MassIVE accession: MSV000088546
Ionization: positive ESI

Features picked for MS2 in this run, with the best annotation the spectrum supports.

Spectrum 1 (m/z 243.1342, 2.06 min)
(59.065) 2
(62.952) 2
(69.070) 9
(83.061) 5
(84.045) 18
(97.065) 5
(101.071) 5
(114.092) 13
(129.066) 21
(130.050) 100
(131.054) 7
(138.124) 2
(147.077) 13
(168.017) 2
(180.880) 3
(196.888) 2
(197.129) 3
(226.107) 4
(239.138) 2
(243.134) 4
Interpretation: Ion C11H19N2O4+, likely [M+H]+ of C11H18N2O4; structure open. Class: Carboxylic acids and derivatives. (p = 0.74).
Fragment ions: 69.070 = C5H9+ (loss of C6H10N2O4) | 83.061 = C4H7N2+ (loss of C7H12O4) | 84.045 = C4H6NO+ (loss of C7H13NO3) | 97.065 = C6H9O+ (loss of C5H10N2O3) | 101.071 = C4H9N2O+ (loss of C7H10O3) | 114.092 = C6H12NO+ (loss of C5H7NO3) | 129.066 = C5H9N2O2+ (loss of C6H10O2) | 130.050 = C5H8NO3+ (loss of C6H11NO) | 147.077 = C5H11N2O3+ (loss of C6H8O) | 243.134 = precursor

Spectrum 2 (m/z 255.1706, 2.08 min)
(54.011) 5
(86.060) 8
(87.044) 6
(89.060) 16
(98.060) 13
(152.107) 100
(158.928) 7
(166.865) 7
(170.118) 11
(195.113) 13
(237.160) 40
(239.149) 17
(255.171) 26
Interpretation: Ion C13H23N2O3+, likely [M+H]+ of C13H22N2O3; structure open. (p = 0.84).
Fragment ions: 86.060 = C4H8NO+ (loss of C9H15NO2) | 87.044 = C4H7O2+ (loss of C9H16N2O) | 98.060 = C5H8NO+ (loss of C8H15NO2) | 152.107 = C9H14NO+ (loss of C4H9NO2) | 170.118 = C9H16NO2+ (loss of C4H7NO) | 195.113 = C10H15N2O2+ (loss of C3H8O) | 237.160 = C13H21N2O2+ (loss of H2O) | 255.171 = precursor

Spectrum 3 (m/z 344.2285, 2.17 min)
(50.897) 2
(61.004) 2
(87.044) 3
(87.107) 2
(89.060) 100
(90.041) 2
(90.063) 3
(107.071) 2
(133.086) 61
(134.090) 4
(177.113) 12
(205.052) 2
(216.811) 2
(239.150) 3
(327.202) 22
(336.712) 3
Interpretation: [M+NH4]+ of C14H30O8: heptaethylene glycol, OCCOCCOCCOCCOCCOCCOCCO. Class: Organooxygen compounds. (p = 0.96).
Fragment ions: 89.060 = C4H9O2+ (piece *CCOCCO) | 133.086 = C6H13O3+ (piece *CCOCCOCCO) | 177.113 = C8H17O4+ (piece *CCOCCOCCOCCO) | 327.202 = C14H31O8+ (loss of NH3)
Possible structures for C14H30O8 [M+NH4]+ (probability): heptaethylene glycol, OCCOCCOCCOCCOCCOCCOCCO, p=0.96 | none of these, p=0.04

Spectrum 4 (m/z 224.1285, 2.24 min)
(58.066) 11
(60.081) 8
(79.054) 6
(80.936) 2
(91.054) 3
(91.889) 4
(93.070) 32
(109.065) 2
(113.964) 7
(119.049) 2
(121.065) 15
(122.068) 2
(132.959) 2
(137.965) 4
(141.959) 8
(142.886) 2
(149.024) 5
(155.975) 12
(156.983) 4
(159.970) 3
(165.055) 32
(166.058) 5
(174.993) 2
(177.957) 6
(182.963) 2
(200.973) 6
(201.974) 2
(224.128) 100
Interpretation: Ion formula C12H18NO3+; adduct and structure open. (p = 1.00).
Fragment ions: 58.066 = C3H8N+ (loss of C9H10O3) | 60.081 = C3H10N+ (loss of C9H8O3) | 79.054 = C6H7+ (loss of C6H11NO3) | 91.054 = C7H7+ (loss of C5H11NO3) | 93.070 = C7H9+ (loss of C5H9NO3) | 109.065 = C7H9O+ (loss of C5H9NO2) | 119.049 = C8H7O+ (loss of C4H11NO2) | 121.065 = C8H9O+ (loss of C4H9NO2) | 165.055 = C9H9O3+ (loss of C3H9N) | 224.128 = precursor

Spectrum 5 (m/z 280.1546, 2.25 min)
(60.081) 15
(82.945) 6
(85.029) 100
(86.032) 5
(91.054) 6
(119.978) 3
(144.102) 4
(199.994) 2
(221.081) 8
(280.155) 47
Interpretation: [M]+ of Phenylacetyl-carnitine (C15H22NO4); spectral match. C(C(=O)O)C(C[N+](C)(C)C)OC(=O)Cc1ccccc1.
Fragment ions: 60.081 = C3H10N+ protonated trimethylamine | 85.029 = C4H5O2+ acylcarnitine marker | 91.054 = C7H7+ benzyl/tropylium | 144.102 = C7H14NO2+ (loss of C8H8O2) | 221.081 = C12H13O4+ (piece *CC(CC(=O)O)OC(=O)Cc1ccccc1) | 280.155 = precursor

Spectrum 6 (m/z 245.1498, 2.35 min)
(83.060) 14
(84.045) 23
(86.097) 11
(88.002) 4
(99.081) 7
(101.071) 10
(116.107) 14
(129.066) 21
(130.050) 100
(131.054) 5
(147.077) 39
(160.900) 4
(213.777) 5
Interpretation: [M+H]+ of C11H20N2O4; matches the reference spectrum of C(=O)(CCCCC)NC(CCC(N)=O)C(=O)O.
Fragment ions: 83.060 = C4H7N2+ (loss of C7H14O4) | 84.045 = C4H6NO+ (loss of C7H15NO3) | 99.081 = C6H11O+ (piece *C(=O)CCCCC) | 101.071 = C4H9N2O+ (loss of C7H12O3) | 116.107 = C6H14NO+ (piece *NC(=O)CCCCC) | 129.066 = C5H9N2O2+ (loss of C6H12O2) | 130.050 = C5H8NO3+ (piece *C(CCC(N)=O)C(=O)O) | 147.077 = C5H11N2O3+ (piece *NC(CCC(N)=O)C(=O)O)

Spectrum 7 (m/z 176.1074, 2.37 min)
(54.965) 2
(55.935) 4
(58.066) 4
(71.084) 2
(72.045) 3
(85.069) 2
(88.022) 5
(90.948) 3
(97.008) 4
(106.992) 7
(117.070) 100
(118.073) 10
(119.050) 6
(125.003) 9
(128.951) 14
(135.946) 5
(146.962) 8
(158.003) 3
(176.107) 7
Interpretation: Ion formula C11H14NO+; adduct and structure open. (p = 0.99).
Fragment ions: 58.066 = C3H8N+ (loss of C8H6O) | 117.070 = C9H9+ (loss of C2H5NO) | 119.050 = C8H7O+ (loss of C3H7N) | 176.107 = precursor

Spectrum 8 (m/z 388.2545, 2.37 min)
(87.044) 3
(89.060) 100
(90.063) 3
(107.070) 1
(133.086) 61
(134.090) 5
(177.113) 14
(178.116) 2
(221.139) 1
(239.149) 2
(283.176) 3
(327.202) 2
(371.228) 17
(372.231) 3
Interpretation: [M+NH4]+ of C16H34O9: Octaethylene glycol, OCCOCCOCCOCCOCCOCCOCCOCCO. Class: Organooxygen compounds. (p = 0.90).
Fragment ions: 89.060 = C4H9O2+ (piece *CCOCCO) | 133.086 = C6H13O3+ (piece *CCOCCOCCO) | 177.113 = C8H17O4+ (piece *CCOCCOCCOCCO) | 371.228 = C16H35O9+ (loss of NH3)
Possible structures for C16H34O9 [M+NH4]+ (probability): Octaethylene glycol, OCCOCCOCCOCCOCCOCCOCCOCCO, p=0.90 | none of these, p=0.10

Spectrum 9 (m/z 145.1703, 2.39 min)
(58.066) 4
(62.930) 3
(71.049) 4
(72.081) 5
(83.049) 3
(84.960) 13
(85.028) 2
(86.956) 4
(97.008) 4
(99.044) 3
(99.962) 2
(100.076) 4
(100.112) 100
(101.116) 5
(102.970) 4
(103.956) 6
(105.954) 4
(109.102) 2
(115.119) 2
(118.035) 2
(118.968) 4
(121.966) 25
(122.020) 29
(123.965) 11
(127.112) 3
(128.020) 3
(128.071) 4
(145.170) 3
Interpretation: Ion C8H21N2+, likely [M+H]+ of C8H20N2; structure open. Class: Organonitrogen compounds. (p = 0.92).
Fragment ions: 58.066 = C3H8N+ (loss of C5H13N) | 72.081 = C4H10N+ (loss of C4H11N) | 100.112 = C6H14N+ (loss of C2H7N) | 145.170 = precursor
Possible structures for C8H20N2 [M+H]+ (probability): N,N'-diethylbutane-1,4-diamine, CCNCCCCNCC, p=0.32 | none of these, p=0.68

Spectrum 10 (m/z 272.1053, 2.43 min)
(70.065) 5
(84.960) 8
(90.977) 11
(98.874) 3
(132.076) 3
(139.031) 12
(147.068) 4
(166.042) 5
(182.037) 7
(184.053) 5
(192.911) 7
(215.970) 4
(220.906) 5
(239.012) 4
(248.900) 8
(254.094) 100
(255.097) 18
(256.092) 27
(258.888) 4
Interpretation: Ion C13H19ClNO3+, likely [M+H]+ of C13H18ClNO3; structure open. (p = 0.94).
Fragment ions: 70.065 = C4H8N+ | 139.031 = C8H8Cl+ (loss of C5H11NO3) | 166.042 = C9H9ClN+ (loss of C4H10O3) | 182.037 = C9H9ClNO+ (loss of C4H10O2) | 184.053 = C9H11ClNO+ (loss of C4H8O2) | 254.094 = C13H17ClNO2+ (loss of H2O)
Possible structures for C13H18ClNO3 [M+H]+ (probability): CC(NC(C)(CO)CO)C(=O)c1cccc(Cl)c1 (in silico), p=0.12 | CC1NC(C)(CO)COC1(O)c1cccc(Cl)c1 (in silico), p=0.04 | 2-(3-chlorophenyl)-4-hydroxy-3,5,5-trimethylmorpholin-2-ol, CC1N(O)C(C)(C)COC1(O)c1cccc(Cl)c1, p=0.03 | none of these, p=0.81

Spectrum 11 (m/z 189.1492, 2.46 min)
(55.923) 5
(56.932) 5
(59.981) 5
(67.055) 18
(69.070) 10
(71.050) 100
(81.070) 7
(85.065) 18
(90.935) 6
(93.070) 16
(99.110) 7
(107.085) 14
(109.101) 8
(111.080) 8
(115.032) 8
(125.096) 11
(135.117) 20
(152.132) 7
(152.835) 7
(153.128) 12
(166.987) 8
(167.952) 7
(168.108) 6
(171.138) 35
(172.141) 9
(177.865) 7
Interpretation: Ion C10H21O3+, likely [M+H]+ of C10H20O3; structure open. (p = 0.94).
Fragment ions: 67.055 = C5H7+ (loss of C5H14O3) | 69.070 = C5H9+ (loss of C5H12O3) | 71.050 = C4H7O+ (loss of C6H14O2) | 81.070 = C6H9+ (loss of C4H12O3) | 85.065 = C5H9O+ (loss of C5H12O2) | 93.070 = C7H9+ (loss of C3H12O3) | 107.085 = C8H11+ (loss of C2H10O3) | 109.101 = C8H13+ (loss of C2H8O3) | 111.080 = C7H11O+ (loss of C3H10O2) | 125.096 = C8H13O+ (loss of C2H8O2) | 135.117 = C10H15+ (loss of 3 H2O) | 153.128 = C10H17O+ (loss of 2 H2O) | 171.138 = C10H19O2+ (loss of H2O)
Possible structures for C10H20O3 [M+H]+ (probability): 10-Hydroxydecanoic acid, O=C(O)CCCCCCCCCO, p=0.06 | 2,6-Dimethyl-7-octene-2,3,6-triol, C=CC(C)(O)CCC(O)C(C)(C)O, p=0.04 | none of these, p=0.90

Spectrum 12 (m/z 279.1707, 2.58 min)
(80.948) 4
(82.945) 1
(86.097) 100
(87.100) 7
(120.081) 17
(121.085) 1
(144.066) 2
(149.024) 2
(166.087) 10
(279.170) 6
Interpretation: Ion C15H23N2O3+, likely [M+H]+ of C15H22N2O3; structure open. Class: Carboxylic acids and derivatives. (p = 1.00).
Fragment ions: 86.097 = C5H12N+ (loss of C10H11NO3) | 120.081 = C8H10N+ (loss of C7H13NO3) | 166.087 = C9H12NO2+ (loss of C6H11NO) | 279.170 = precursor
Possible structures for C15H22N2O3 [M+H]+ (probability): H-Leu-Phe-OH, CC(C)CC(N)C(=O)NC(Cc1ccccc1)C(=O)O, p=0.21 | H-Ile-Phe, CCC(C)C(N)C(=O)NC(Cc1ccccc1)C(=O)O, p=0.12 | none of these, p=0.67

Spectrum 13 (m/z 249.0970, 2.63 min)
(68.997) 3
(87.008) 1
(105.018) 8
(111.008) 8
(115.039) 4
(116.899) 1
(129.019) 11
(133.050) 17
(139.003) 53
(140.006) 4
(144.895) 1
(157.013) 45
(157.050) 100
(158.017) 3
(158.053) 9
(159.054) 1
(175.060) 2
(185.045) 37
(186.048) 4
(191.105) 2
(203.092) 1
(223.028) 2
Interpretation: Ion C10H17O7+, likely [M+H]+ of C10H16O7; structure open. Class: Carboxylic acids and derivatives. (p = 1.00).
Fragment ions: 105.018 = C3H5O4+ (loss of C7H12O3) | 111.008 = C5H3O3+ (loss of C5H14O4) | 115.039 = C5H7O3+ (loss of C5H10O4) | 129.019 = C5H5O4+ (loss of C5H12O3) | 133.050 = C5H9O4+ (loss of C5H8O3) | 157.050 = C7H9O4+ (loss of C3H8O3) | 185.045 = C8H9O5+ (loss of C2H8O2)
Possible structures for C10H16O7 [M+H]+ (probability): 5-ethoxy-3-ethoxycarbonyl-3-hydroxy-5-oxopentanoic acid, CCOC(=O)CC(O)(CC(=O)O)C(=O)OCC, p=0.30 | CCOC(=O)CC(O)(CC(=O)OCC)C(=O)O, p=0.29 | 2-ethoxy-2-(2-ethoxy-2-oxoethyl)butanedioic acid, CCOC(=O)CC(CC(=O)O)(OCC)C(=O)O, p=0.05 | none of these, p=0.36

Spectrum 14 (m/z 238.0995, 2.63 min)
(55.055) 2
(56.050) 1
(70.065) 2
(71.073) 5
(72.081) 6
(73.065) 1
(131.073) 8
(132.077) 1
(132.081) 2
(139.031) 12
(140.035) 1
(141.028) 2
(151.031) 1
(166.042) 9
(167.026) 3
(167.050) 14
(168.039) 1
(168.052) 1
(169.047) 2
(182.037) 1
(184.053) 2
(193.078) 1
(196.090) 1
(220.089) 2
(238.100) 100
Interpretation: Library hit: Radafaxine; C13H18ClNO2; [M+H-H2O]+; CC1NC(C)(C)COC1(O)c1cccc(Cl)c1. Class: Organoheterocyclic compounds / Oxazinanes.
Fragment ions: 55.055 = C4H7+ (loss of C9H10ClNO) | 56.050 = C3H6N+ (loss of C10H11ClO) | 70.065 = C4H8N+ (loss of C9H9ClO) | 72.081 = C4H10N+ (loss of C9H7ClO) | 131.073 = C9H9N+• | 132.081 = C9H10N+ (loss of C4H7ClO) | 139.031 = C8H8Cl+ (loss of C5H9NO) | 166.042 = C9H9ClN+ (loss of C4H8O) | 167.026 = C9H8ClO+ (loss of C4H9N) | 167.050 = C9H10ClN+• | 182.037 = C9H9ClNO+ (loss of C4H8) | 184.053 = C9H11ClNO+ (loss of C4H6) | 193.078 = C12H14Cl+ (loss of CH3NO) | 220.089 = C13H15ClN+ (loss of H2O) | 238.100 = precursor

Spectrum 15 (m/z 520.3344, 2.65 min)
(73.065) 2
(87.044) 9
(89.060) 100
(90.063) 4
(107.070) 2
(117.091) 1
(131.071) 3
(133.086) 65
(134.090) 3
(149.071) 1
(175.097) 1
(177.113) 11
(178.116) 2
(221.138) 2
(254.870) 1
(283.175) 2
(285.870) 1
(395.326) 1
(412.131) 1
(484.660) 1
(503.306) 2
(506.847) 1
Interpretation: [M+NH4]+, C22H46O12, OCCOCCOCCOCCOCCOCCOCCOCCOCCOCCOCCO, undecaethylene glycol [level 2]. (Organooxygen compounds).
Fragment ions: 73.065 = C4H9O+ | 87.044 = C4H7O2+ | 89.060 = C4H9O2+ (piece *CCOCCO) | 131.071 = C6H11O3+ | 133.086 = C6H13O3+ (piece *CCOCCOCCO) | 175.097 = C8H15O4+ | 177.113 = C8H17O4+ (piece *CCOCCOCCOCCO) | 221.138 = C10H21O5+ (piece *CCOCCOCCOCCOCCO) | 503.306 = C22H47O12+ (loss of NH3)

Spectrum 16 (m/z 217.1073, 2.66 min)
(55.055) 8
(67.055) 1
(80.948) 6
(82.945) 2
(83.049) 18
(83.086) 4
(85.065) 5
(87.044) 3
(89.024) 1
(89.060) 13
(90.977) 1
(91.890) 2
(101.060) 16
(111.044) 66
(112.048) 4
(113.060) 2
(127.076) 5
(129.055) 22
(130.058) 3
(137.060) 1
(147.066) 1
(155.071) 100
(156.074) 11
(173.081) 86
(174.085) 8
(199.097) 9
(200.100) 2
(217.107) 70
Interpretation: Ion formula C10H17O5+; adduct and structure open. (p = 0.99).
Fragment ions: 55.055 = C4H7+ (loss of C6H10O5) | 83.049 = C5H7O+ (loss of C5H10O4) | 85.065 = C5H9O+ (loss of C5H8O4) | 89.060 = C4H9O2+ (loss of C6H8O3) | 101.060 = C5H9O2+ (loss of C5H8O3) | 111.044 = C6H7O2+ (loss of C4H10O3) | 127.076 = C7H11O2+ (loss of C3H6O3) | 129.055 = C6H9O3+ (loss of C4H8O2) | 155.071 = C8H11O3+ (loss of C2H6O2) | 173.081 = C8H13O4+ (loss of C2H4O) | 199.097 = C10H15O4+ (loss of H2O) | 217.107 = precursor

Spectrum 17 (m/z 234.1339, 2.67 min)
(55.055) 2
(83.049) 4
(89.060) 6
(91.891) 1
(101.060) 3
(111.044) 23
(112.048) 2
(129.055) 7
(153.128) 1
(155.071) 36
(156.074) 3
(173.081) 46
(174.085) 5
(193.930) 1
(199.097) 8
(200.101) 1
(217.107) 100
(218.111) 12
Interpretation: Ion formula C10H20NO5+; adduct and structure open. (p = 1.00).
Fragment ions: 89.060 = C4H9O2+ (loss of C6H11NO3) | 111.044 = C6H7O2+ (loss of C4H13NO3) | 129.055 = C6H9O3+ (loss of C4H11NO2) | 155.071 = C8H11O3+ (loss of C2H9NO2) | 173.081 = C8H13O4+ (loss of C2H7NO) | 199.097 = C10H15O4+ (loss of H2O + NH3) | 217.107 = C10H17O5+ (loss of NH3)

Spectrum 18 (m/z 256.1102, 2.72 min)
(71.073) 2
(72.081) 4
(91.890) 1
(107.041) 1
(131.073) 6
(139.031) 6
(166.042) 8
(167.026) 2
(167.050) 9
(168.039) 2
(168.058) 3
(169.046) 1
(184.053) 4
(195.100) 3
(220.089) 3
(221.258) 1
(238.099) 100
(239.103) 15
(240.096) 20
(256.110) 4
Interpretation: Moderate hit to Radafaxine, CC1NC(C)(C)COC1(O)c1cccc(Cl)c1; C13H18ClNO2 as [M+H]+. The formula is firmer than the structure. Ambiguous: hydroxybupropion (CC(NC(C)(C)CO)C(=O)c1cccc(Cl)c1) fits too. Class: Organoheterocyclic compounds > Oxazinanes.
Fragment ions: 72.081 = C4H10N+ (loss of C9H9ClO2) | 139.031 = C8H8Cl+ (loss of C5H11NO2) | 166.042 = C9H9ClN+ (loss of C4H10O2) | 167.026 = C9H8ClO+ (loss of C4H11NO) | 184.053 = C9H11ClNO+ (loss of C4H8O) | 220.089 = C13H15ClN+ (loss of 2 H2O) | 238.099 = C13H17ClNO+ (loss of H2O) | 256.110 = precursor

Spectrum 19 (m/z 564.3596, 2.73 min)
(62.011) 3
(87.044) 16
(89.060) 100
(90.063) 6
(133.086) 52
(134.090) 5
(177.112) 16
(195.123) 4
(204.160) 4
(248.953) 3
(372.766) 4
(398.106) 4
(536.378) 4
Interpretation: Level 3: C24H50O13 | [M+NH4]+ | dodecaethylene glycol or isomer | C(CO)OCCOCCOCCOCCOCCOCCOCCOCCOCCOCCOCCO. Compound class: Organic oxygen compounds / Organooxygen compounds.
Fragment ions: 87.044 = C4H7O2+ | 89.060 = C4H9O2+ | 133.086 = C6H13O3+ | 177.112 = C8H17O4+

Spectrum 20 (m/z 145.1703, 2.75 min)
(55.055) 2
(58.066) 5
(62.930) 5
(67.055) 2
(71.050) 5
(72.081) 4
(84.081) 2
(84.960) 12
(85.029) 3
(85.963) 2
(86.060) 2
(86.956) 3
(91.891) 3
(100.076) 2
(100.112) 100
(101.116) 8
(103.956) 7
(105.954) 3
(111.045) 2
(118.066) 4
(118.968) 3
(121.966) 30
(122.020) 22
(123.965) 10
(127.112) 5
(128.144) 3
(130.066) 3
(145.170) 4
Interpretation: Ion C8H21N2+, likely [M+H]+ of C8H20N2; structure open. Class: Organonitrogen compounds. (p = 0.91).
Fragment ions: 58.066 = C3H8N+ (loss of C5H13N) | 100.112 = C6H14N+ (loss of C2H7N) | 145.170 = precursor
Possible structures for C8H20N2 [M+H]+ (probability): N,N'-diethylbutane-1,4-diamine, CCNCCCCNCC, p=0.32 | none of these, p=0.68

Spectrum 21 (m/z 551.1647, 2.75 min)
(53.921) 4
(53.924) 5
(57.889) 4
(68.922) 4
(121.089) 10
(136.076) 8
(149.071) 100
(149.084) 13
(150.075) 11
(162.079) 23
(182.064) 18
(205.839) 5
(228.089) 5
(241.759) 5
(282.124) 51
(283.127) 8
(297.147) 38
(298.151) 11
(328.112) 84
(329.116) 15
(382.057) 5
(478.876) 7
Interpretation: Unknown.

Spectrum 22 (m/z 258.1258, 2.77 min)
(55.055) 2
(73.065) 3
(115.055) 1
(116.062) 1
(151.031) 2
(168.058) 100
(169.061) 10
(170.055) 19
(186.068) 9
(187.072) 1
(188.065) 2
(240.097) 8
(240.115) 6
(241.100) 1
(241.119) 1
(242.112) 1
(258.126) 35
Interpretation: Ion C13H21ClNO2+, likely [M+H]+ of C13H20ClNO2; structure open. Class: Benzene and substituted derivatives. (p = 0.99).
Fragment ions: 168.058 = C9H11ClN+ (loss of C4H10O2) | 186.068 = C9H13ClNO+ (loss of C4H8O) | 240.115 = C13H19ClNO+ (loss of H2O) | 258.126 = precursor
Possible structures for C13H20ClNO2 [M+H]+ (probability): CC(NC(C)(C)CO)C(O)c1ccc(Cl)cc1, p=0.25 | CC(NC(C)(C)CO)C(O)c1cccc(Cl)c1, p=0.14 | none of these, p=0.61
